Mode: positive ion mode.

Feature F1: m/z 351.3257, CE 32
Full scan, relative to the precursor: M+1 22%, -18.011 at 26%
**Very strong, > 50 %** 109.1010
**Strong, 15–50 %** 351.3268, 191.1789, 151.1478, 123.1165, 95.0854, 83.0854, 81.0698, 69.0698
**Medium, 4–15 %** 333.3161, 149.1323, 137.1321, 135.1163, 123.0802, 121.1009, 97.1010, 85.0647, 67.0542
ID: Tentative composition C23H43O2+. Confidence 0.79. RT = 297 s.
Assigned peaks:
  351.3268: precursor
  333.3161: C23H41O+ (loss of H2O)
  191.1789: C14H23+ (loss of C9H20O2)
  151.1478: C11H19+
  149.1323: C11H17+
  137.1321: C10H17+
  135.1163: C10H15+
  109.1010: C8H13+
  97.1010: C7H13+
  95.0854: C7H11+
  85.0647: C5H9O+
  83.0854: C6H11+
  81.0698: C6H9+
  69.0698: C5H9+
  67.0542: C5H7+

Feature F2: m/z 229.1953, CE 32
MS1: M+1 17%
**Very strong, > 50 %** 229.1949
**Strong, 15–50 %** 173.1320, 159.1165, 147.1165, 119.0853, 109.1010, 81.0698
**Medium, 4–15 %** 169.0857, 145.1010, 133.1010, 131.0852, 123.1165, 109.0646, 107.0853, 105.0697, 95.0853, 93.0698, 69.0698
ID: Composition C17H25+; not identified further. Confidence 0.99. RT = 296 s.
Assigned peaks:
  229.1949: precursor
  173.1320: C13H17+ (loss of C4H8)
  159.1165: C12H15+ (loss of C5H10)
  147.1165: C11H15+ (loss of C6H10)
  145.1010: C11H13+ (loss of C6H12)
  133.1010: C10H13+ (loss of C7H12)
  131.0852: C10H11+ (loss of C7H14)
  119.0853: C9H11+ (loss of C8H14)
  109.1010: C8H13+ (loss of C9H12)
  107.0853: C8H11+ (loss of C9H14)
  105.0697: C8H9+ (loss of C9H16)
  95.0853: C7H11+ (loss of C10H14)
  93.0698: C7H9+ (loss of C10H16)
  81.0698: C6H9+ (loss of C11H16)
  69.0698: C5H9+ (loss of C12H16)

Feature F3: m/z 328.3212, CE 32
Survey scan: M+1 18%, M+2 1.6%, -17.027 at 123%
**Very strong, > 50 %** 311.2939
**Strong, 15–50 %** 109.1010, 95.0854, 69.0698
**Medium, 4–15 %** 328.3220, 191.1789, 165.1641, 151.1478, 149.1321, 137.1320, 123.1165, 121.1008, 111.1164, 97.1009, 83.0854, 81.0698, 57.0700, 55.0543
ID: Composition C20H42NO2+; not identified further. Confidence 1.00. RT = 308 s.
Assigned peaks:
  328.3220: precursor
  311.2939: C20H39O2+ (loss of NH3)
  165.1641: C12H21+ (loss of C8H21NO2)
  151.1478: C11H19+ (loss of C9H23NO2)
  149.1321: C11H17+ (loss of C9H25NO2)
  137.1320: C10H17+ (loss of C10H25NO2)
  111.1164: C8H15+
  109.1010: C8H13+
  97.1009: C7H13+
  95.0854: C7H11+
  83.0854: C6H11+
  81.0698: C6H9+
  69.0698: C5H9+
  57.0700: C4H9+
  55.0543: C4H7+

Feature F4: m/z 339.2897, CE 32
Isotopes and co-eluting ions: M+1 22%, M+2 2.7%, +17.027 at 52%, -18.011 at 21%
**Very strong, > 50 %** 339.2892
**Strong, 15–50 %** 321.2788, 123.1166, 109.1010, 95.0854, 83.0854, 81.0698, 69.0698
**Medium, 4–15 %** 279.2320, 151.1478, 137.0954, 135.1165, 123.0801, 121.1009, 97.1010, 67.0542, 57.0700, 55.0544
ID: Composition C21H39O3+; not identified further. Likely class: Fatty Acyls. Confidence 1.00. RT = 293 s.
Assigned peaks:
  339.2892: precursor
  321.2788: C21H37O2+ (loss of H2O)
  279.2320: C18H31O2+ (loss of C3H8O)
  151.1478: C11H19+ (loss of C10H20O3)
  137.0954: C9H13O+
  135.1165: C10H15+
  109.1010: C8H13+
  97.1010: C7H13+
  95.0854: C7H11+
  83.0854: C6H11+
  81.0698: C6H9+
  69.0698: C5H9+
  67.0542: C5H7+
  57.0700: C4H9+
  55.0544: C4H7+

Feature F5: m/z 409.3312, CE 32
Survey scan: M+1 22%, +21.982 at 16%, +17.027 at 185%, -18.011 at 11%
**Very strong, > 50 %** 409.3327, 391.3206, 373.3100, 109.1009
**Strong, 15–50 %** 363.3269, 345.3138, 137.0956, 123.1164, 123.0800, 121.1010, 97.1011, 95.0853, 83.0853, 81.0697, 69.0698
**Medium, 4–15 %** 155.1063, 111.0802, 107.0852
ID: Composition C25H45O4+; not identified further. Confidence 0.95. RT = 291 s.
Assigned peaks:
  409.3327: precursor
  391.3206: C25H43O3+ (loss of H2O)
  373.3100: C25H41O2+ (loss of 2 H2O)
  363.3269: C24H43O2+ (loss of CH2O2)
  345.3138: C24H41O+ (loss of CH2O2 + H2O)
  155.1063: C9H15O2+
  137.0956: C9H13O+
  111.0802: C7H11O+
  109.1009: C8H13+
  107.0852: C8H11+
  97.1011: C7H13+
  95.0853: C7H11+
  83.0853: C6H11+
  81.0697: C6H9+
  69.0698: C5H9+

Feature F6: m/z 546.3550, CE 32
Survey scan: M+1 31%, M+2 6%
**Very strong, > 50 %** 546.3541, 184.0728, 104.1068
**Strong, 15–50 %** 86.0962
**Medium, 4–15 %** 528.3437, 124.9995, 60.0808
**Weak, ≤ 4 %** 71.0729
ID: Fragments are those of a lysophosphatidylcholine. Mass fits LPC 20:3, C28H52NO7P, as [M+H]+. RT = 297 s.
Assigned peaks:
  546.3541: precursor
  528.3437: C28H51NO6P+ (loss of H2O)
  184.0728: C5H15NO4P+
  124.9995: C2H6O4P+
  104.1068: C5H14NO+
  86.0962: C5H12N+
  60.0808: C3H10N+

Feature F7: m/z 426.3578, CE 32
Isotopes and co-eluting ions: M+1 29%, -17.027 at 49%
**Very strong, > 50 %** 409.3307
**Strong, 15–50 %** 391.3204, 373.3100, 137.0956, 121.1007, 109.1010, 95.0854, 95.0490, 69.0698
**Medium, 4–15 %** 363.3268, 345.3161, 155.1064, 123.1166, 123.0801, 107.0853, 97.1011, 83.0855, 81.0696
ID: Composition C25H48NO4+; not identified further. Confidence 0.95. RT = 290 s.
Assigned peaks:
  409.3307: C25H45O4+ (loss of NH3)
  391.3204: C25H43O3+ (loss of H2O + NH3)
  373.3100: C25H41O2+ (loss of 2 H2O + NH3)
  363.3268: C24H43O2+ (loss of CH5NO2)
  345.3161: C24H41O+ (loss of CH7NO3)
  155.1064: C9H15O2+
  137.0956: C9H13O+
  109.1010: C8H13+
  107.0853: C8H11+
  97.1011: C7H13+
  95.0854: C7H11+
  95.0490: C6H7O+
  83.0855: C6H11+
  81.0696: C6H9+
  69.0698: C5H9+

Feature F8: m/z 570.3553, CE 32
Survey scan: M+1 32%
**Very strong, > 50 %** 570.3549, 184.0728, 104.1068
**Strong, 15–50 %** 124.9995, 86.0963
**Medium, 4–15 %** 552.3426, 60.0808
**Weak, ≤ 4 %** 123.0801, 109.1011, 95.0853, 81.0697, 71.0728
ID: Lipid: LPC 22:5 (C30H52NO7P, [M+H]+). RT = 300 s.
Assigned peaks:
  570.3549: precursor
  552.3426: C30H51NO6P+ (loss of H2O)
  184.0728: C5H15NO4P+
  124.9995: C2H6O4P+
  104.1068: C5H14NO+
  86.0963: C5H12N+
  60.0808: C3H10N+

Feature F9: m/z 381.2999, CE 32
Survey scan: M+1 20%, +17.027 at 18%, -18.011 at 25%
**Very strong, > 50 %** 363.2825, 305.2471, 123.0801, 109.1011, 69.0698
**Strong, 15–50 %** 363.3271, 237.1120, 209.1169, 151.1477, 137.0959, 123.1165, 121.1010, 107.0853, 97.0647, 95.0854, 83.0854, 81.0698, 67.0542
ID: Composition C23H41O4+; not identified further. Confidence 1.00. RT = 299 s.
Assigned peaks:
  305.2471: C20H33O2+ (loss of C3H8O2)
  209.1169: C12H17O3+ (loss of C11H24O)
  151.1477: C11H19+
  137.0959: C9H13O+
  109.1011: C8H13+
  107.0853: C8H11+
  97.0647: C6H9O+
  95.0854: C7H11+
  83.0854: C6H11+
  81.0698: C6H9+
  69.0698: C5H9+
  67.0542: C5H7+

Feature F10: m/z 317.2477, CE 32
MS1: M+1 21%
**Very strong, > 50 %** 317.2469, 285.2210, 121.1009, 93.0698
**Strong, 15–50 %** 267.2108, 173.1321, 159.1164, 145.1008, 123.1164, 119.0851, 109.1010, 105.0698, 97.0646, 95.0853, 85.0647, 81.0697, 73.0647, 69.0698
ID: Composition C21H33O2+; not identified further. Confidence 1.00. RT = 296 s.
Assigned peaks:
  317.2469: precursor
  285.2210: C20H29O+ (loss of CH4O)
  267.2108: C20H27+ (loss of CH6O2)
  173.1321: C13H17+ (loss of C8H16O2)
  159.1164: C12H15+ (loss of C9H18O2)
  145.1008: C11H13+ (loss of C10H20O2)
  119.0851: C9H11+ (loss of C12H22O2)
  109.1010: C8H13+
  105.0698: C8H9+
  97.0646: C6H9O+
  95.0853: C7H11+
  93.0698: C7H9+
  85.0647: C5H9O+
  81.0697: C6H9+
  73.0647: C4H9O+
  69.0698: C5H9+

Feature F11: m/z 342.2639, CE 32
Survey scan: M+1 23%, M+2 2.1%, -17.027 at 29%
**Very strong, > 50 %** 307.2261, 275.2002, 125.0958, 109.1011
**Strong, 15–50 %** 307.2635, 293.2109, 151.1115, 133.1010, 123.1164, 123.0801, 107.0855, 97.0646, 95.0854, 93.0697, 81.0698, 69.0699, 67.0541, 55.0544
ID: Composition C19H36NO4+; not identified further. Confidence 1.00. RT = 289 s.
Assigned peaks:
  307.2261: C19H31O3+ (loss of H2O + NH3)
  293.2109: C18H29O3+ (loss of CH7NO)
  275.2002: C18H27O2+ (loss of CH9NO2)
  151.1115: C10H15O+ (loss of C9H21NO3)
  133.1010: C10H13+
  125.0958: C8H13O+
  109.1011: C8H13+
  107.0855: C8H11+
  97.0646: C6H9O+
  95.0854: C7H11+
  93.0697: C7H9+
  81.0698: C6H9+
  69.0699: C5H9+
  67.0541: C5H7+
  55.0544: C4H7+

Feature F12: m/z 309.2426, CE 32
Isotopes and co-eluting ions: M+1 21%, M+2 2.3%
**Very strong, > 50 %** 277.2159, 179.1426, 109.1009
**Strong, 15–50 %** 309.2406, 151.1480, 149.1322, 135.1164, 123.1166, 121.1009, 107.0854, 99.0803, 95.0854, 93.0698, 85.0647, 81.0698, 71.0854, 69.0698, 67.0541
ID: Composition C19H33O3+; not identified further. Likely class: Fatty Acyls. Confidence 1.00. RT = 305 s.
Assigned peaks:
  309.2406: precursor
  277.2159: C18H29O2+ (loss of CH4O)
  179.1426: C12H19O+ (loss of C7H14O2)
  151.1480: C11H19+ (loss of C8H14O3)
  149.1322: C11H17+ (loss of C8H16O3)
  135.1164: C10H15+ (loss of C9H18O3)
  109.1009: C8H13+
  107.0854: C8H11+
  99.0803: C6H11O+
  95.0854: C7H11+
  93.0698: C7H9+
  85.0647: C5H9O+
  81.0698: C6H9+
  71.0854: C5H11+
  69.0698: C5H9+
  67.0541: C5H7+

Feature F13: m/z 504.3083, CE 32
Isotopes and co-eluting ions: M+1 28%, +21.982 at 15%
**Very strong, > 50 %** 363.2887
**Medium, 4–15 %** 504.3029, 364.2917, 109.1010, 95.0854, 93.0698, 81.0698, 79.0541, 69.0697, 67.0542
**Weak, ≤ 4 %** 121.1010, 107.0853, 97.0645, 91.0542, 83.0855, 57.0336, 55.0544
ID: [M+H]+ of LPE 20:3, C25H46NO7P (rule-based lipid annotation). RT = 290 s.
Assigned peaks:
  504.3029: precursor
  363.2887: C23H39O3+ (loss of C2H8NO4P)
  109.1010: C8H13+
  95.0854: C7H11+
  93.0698: C7H9+
  81.0698: C6H9+
  79.0541: C6H7+
  69.0697: C5H9+
  67.0542: C5H7+

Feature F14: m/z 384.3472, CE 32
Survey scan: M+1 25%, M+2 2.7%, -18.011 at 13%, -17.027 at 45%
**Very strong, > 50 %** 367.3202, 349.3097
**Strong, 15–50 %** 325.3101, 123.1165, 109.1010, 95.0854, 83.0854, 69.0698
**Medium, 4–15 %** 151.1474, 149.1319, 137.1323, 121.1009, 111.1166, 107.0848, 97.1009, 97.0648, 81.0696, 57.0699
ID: C23H46NO3+; most likely C23H42O3 as [M+NH4]+. No structure assigned. Confidence 0.94. RT = 296 s.
Assigned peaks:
  367.3202: C23H43O3+ (loss of NH3)
  349.3097: C23H41O2+ (loss of H2O + NH3)
  325.3101: C21H41O2+ (loss of C2H5NO)
  151.1474: C11H19+
  149.1319: C11H17+
  137.1323: C10H17+
  111.1166: C8H15+
  109.1010: C8H13+
  107.0848: C8H11+
  97.1009: C7H13+
  97.0648: C6H9O+
  95.0854: C7H11+
  83.0854: C6H11+
  81.0696: C6H9+
  69.0698: C5H9+
  57.0699: C4H9+

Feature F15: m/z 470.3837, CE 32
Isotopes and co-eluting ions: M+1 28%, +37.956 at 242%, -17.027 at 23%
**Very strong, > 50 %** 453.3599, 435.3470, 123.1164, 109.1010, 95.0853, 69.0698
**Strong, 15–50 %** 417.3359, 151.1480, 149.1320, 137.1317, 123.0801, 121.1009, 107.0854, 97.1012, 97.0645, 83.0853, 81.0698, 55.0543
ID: Tentative composition C27H52NO5+. Confidence 0.83. RT = 295 s.
Assigned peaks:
  435.3470: C27H47O4+ (loss of H2O + NH3)
  417.3359: C27H45O3+ (loss of 2 H2O + NH3)
  151.1480: C11H19+
  149.1320: C11H17+
  137.1317: C10H17+
  109.1010: C8H13+
  107.0854: C8H11+
  97.1012: C7H13+
  97.0645: C6H9O+
  95.0853: C7H11+
  83.0853: C6H11+
  81.0698: C6H9+
  69.0698: C5H9+
  55.0543: C4H7+

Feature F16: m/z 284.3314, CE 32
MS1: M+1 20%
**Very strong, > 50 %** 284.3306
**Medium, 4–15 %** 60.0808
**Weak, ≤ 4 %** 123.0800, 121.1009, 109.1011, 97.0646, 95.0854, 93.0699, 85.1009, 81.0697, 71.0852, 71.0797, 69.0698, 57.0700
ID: Composition C19H42N+; not identified further. Likely class: Organonitrogen compounds. Confidence 1.00. RT = 294 s.
Assigned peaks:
  284.3306: precursor
  85.1009: C6H13+ (loss of C13H29N)
  71.0852: C5H11+
  69.0698: C5H9+
  60.0808: C3H10N+
  57.0700: C4H9+

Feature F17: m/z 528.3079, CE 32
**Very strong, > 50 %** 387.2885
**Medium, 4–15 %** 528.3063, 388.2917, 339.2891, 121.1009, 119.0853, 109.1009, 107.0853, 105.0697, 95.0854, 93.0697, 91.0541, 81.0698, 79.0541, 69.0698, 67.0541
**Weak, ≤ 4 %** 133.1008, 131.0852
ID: Composition C27H47NO7P+; not identified further. Likely class: Glycerophospholipids. Confidence 0.96. RT = 294 s.
Assigned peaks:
  528.3063: precursor
  387.2885: C25H39O3+ (loss of C2H8NO4P)
  339.2891: C21H39O3+ (loss of C6H8NO4P)
  119.0853: C9H11+
  109.1009: C8H13+
  107.0853: C8H11+
  105.0697: C8H9+
  95.0854: C7H11+
  93.0697: C7H9+
  91.0541: C7H7+
  81.0698: C6H9+
  79.0541: C6H7+
  69.0698: C5H9+
  67.0541: C5H7+

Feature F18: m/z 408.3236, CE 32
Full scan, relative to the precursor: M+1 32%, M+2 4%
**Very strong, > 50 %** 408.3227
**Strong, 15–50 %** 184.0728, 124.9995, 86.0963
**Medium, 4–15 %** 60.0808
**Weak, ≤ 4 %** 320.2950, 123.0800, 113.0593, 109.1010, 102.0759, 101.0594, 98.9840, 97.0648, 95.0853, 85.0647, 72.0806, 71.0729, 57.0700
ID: [M+H]+, C21H46NO4P, CCCCCCCCCCCCCCCCOP(=O)([O-])OCC[N+](C)(C)C, Miltefosine [level 2] Chain, branch and double-bond positions are not determined. Compound class: Organonitrogen compounds. RT = 307 s.
Assigned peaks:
  408.3227: precursor
  184.0728: C5H15NO4P+
  124.9995: C2H6O4P+
  109.1010: C8H13+
  98.9840: H4O4P+
  86.0963: C5H12N+
  60.0808: C3H10N+
  57.0700: C4H9+

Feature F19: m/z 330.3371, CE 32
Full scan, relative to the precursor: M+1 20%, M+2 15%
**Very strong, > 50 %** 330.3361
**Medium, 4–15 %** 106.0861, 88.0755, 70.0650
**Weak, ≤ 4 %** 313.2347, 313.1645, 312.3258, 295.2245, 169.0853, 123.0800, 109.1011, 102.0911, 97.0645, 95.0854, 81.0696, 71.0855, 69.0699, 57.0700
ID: Composition C20H44NO2+; not identified further. Confidence 1.00. RT = 290 s.
Assigned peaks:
  330.3361: precursor
  312.3258: C20H42NO+ (loss of H2O)
  109.1011: C8H13+
  97.0645: C6H9O+
  95.0854: C7H11+
  81.0696: C6H9+
  71.0855: C5H11+
  69.0699: C5H9+
  57.0700: C4H9+

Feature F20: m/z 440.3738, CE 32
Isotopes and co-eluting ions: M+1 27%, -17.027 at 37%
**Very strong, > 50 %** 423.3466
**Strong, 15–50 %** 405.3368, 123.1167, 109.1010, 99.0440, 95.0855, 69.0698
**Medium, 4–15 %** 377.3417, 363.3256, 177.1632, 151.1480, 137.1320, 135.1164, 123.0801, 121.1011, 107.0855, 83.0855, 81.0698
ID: Composition C26H50NO4+; not identified further. Confidence 0.99. RT = 293 s.
Assigned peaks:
  423.3466: C26H47O4+ (loss of NH3)
  405.3368: C26H45O3+ (loss of H2O + NH3)
  377.3417: C25H45O2+ (loss of CH5NO2)
  363.3256: C24H43O2+ (loss of C2H7NO2)
  177.1632: C13H21+
  151.1480: C11H19+
  137.1320: C10H17+
  135.1164: C10H15+
  109.1010: C8H13+
  107.0855: C8H11+
  99.0440: C5H7O2+
  95.0855: C7H11+
  83.0855: C6H11+
  81.0698: C6H9+
  69.0698: C5H9+

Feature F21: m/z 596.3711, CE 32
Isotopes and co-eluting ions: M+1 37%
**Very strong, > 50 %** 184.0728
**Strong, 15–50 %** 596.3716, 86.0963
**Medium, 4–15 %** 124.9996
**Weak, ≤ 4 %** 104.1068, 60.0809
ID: Lipid: LPC 24:6 (C32H54NO7P, [M+H]+). The chain is known only by its carbons and double bonds. RT = 290 s.
Assigned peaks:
  596.3716: precursor
  184.0728: C5H15NO4P+
  124.9996: C2H6O4P+
  86.0963: C5H12N+

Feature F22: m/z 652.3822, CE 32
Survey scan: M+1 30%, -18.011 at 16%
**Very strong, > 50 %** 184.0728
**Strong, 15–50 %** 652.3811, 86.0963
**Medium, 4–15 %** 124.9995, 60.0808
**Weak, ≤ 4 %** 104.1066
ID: Tentative composition C31H59NO11P+. RT = 301 s.
Assigned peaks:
  652.3811: precursor
  184.0728: C5H15NO4P+
  124.9995: C2H6O4P+
  86.0963: C5H12N+
  60.0808: C3H10N+

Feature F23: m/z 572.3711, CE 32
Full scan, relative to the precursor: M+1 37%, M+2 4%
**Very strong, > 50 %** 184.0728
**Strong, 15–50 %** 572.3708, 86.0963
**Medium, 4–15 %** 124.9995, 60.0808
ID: [M+H]+ of LPC 22:4, C30H54NO7P. Confidence 0.94. RT = 308 s.
Assigned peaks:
  572.3708: precursor
  184.0728: C5H15NO4P+
  124.9995: C2H6O4P+
  86.0963: C5H12N+
  60.0808: C3H10N+

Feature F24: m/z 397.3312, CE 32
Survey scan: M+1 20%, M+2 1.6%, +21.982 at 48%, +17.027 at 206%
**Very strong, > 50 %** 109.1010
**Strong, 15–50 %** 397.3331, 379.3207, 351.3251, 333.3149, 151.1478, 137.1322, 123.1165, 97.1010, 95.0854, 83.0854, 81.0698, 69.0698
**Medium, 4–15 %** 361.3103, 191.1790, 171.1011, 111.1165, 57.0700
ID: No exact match. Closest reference: FA 22:1 ([M+H]+ 339.3258), shifted by +58.0055 (+C2H2O2). (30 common, 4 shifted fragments) That gives C24H44O4 ([M+H]+). The link is tentative. RT = 292 s.
Assigned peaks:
  397.3331: precursor
  379.3207: C24H43O3+ (loss of H2O)
  361.3103: C24H41O2+ (loss of 2 H2O)
  191.1790: C14H23+
  171.1011: C9H15O3+
  151.1478: C11H19+
  137.1322: C10H17+
  111.1165: C8H15+
  109.1010: C8H13+
  97.1010: C7H13+
  95.0854: C7H11+
  83.0854: C6H11+
  81.0698: C6H9+
  69.0698: C5H9+
  57.0700: C4H9+

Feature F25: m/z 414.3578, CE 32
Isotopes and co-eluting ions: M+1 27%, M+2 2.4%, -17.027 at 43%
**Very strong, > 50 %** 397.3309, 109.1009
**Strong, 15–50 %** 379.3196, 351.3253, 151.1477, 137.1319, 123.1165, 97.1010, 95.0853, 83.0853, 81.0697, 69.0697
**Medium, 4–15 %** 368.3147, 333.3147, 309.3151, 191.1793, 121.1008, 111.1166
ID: Composition C24H48NO4+; not identified further. Confidence 0.99. RT = 294 s.
Assigned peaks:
  397.3309: C24H45O4+ (loss of NH3)
  379.3196: C24H43O3+ (loss of H2O + NH3)
  368.3147: C22H42NO3+ (loss of C2H6O)
  351.3253: C23H43O2+ (loss of CH5NO2)
  333.3147: C23H41O+ (loss of CH7NO3)
  309.3151: C21H41O+ (loss of C3H7NO3)
  191.1793: C14H23+
  151.1477: C11H19+
  137.1319: C10H17+
  111.1166: C8H15+
  109.1009: C8H13+
  97.1010: C7H13+
  95.0853: C7H11+
  83.0853: C6H11+
  81.0697: C6H9+
  69.0697: C5H9+

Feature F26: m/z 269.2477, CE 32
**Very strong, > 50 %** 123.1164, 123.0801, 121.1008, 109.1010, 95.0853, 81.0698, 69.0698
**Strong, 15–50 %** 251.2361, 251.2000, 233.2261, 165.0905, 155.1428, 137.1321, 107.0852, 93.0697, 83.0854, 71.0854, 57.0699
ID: Composition C17H33O2+; not identified further. Confidence 1.00. RT = 304 s.
Assigned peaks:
  251.2361: C17H31O+ (loss of H2O)
  233.2261: C17H29+ (loss of 2 H2O)
  155.1428: C10H19O+ (loss of C7H14O)
  137.1321: C10H17+ (loss of C7H16O2)
  109.1010: C8H13+ (loss of C9H20O2)
  107.0852: C8H11+ (loss of C9H22O2)
  95.0853: C7H11+ (loss of C10H22O2)
  93.0697: C7H9+ (loss of C10H24O2)
  83.0854: C6H11+ (loss of C11H22O2)
  81.0698: C6H9+ (loss of C11H24O2)
  71.0854: C5H11+ (loss of C12H22O2)
  69.0698: C5H9+
  57.0699: C4H9+

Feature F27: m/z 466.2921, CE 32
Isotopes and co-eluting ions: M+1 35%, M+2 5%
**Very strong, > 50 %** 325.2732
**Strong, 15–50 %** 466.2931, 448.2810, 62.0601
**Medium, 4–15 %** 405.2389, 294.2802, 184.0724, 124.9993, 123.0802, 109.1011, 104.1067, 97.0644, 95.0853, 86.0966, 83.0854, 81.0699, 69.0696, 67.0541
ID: Composition C22H45NO7P+; not identified further. Likely class: Glycerophospholipids. Confidence 1.00. RT = 298 s.
Assigned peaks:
  466.2931: precursor
  448.2810: C22H43NO6P+ (loss of H2O)
  405.2389: C20H38O6P+ (loss of C2H7NO)
  325.2732: C20H37O3+ (loss of C2H8NO4P)
  294.2802: C19H36NO+ (loss of C3H9O6P)
  184.0724: C5H15NO4P+
  124.9993: C2H6O4P+
  109.1011: C8H13+
  104.1067: C5H14NO+
  97.0644: C6H9O+
  95.0853: C7H11+
  86.0966: C5H12N+
  83.0854: C6H11+
  81.0699: C6H9+
  69.0696: C5H9+
  67.0541: C5H7+
  62.0601: C2H8NO+

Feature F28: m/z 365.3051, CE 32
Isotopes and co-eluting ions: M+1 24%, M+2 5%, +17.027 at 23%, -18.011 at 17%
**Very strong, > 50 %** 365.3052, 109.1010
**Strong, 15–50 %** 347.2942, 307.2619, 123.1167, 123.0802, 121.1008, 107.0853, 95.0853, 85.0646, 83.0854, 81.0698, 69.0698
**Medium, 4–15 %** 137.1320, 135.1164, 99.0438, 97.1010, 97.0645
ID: Composition C23H41O3+; not identified further. Confidence 0.99. RT = 303 s.
Assigned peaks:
  365.3052: precursor
  347.2942: C23H39O2+ (loss of H2O)
  307.2619: C20H35O2+ (loss of C3H6O)
  137.1320: C10H17+
  135.1164: C10H15+
  109.1010: C8H13+
  107.0853: C8H11+
  99.0438: C5H7O2+
  97.1010: C7H13+
  97.0645: C6H9O+
  95.0853: C7H11+
  85.0646: C5H9O+
  83.0854: C6H11+
  81.0698: C6H9+
  69.0698: C5H9+

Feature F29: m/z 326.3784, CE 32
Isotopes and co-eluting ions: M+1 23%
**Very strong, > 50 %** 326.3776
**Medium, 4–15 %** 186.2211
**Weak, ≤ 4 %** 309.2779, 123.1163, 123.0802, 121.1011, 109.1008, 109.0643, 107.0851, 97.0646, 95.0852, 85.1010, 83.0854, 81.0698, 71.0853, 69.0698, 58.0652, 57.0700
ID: [M]+ of C22H48N: Didecyl-dimethylammonium, CCCCCCCCCC[N+](C)(C)CCCCCCCCCC, or an isomer much like it. Likely class: Organonitrogen compounds. Confidence 1.00. RT = 292 s.
Structure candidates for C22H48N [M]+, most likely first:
  Didecyl-dimethylammonium, CCCCCCCCCC[N+](C)(C)CCCCCCCCCC (1.00)
  none of these (0.00)
Assigned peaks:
  326.3776: precursor
  186.2211: C12H28N+ (loss of C10H20)
  85.1010: C6H13+
  83.0854: C6H11+
  71.0853: C5H11+
  69.0698: C5H9+
  58.0652: C3H8N+
  57.0700: C4H9+

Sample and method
Sample origin: Mus musculus
Instrument: Thermo Q Exactive HF hybrid Orbitrap
Medium: standard chow diet
Material: liver
Title: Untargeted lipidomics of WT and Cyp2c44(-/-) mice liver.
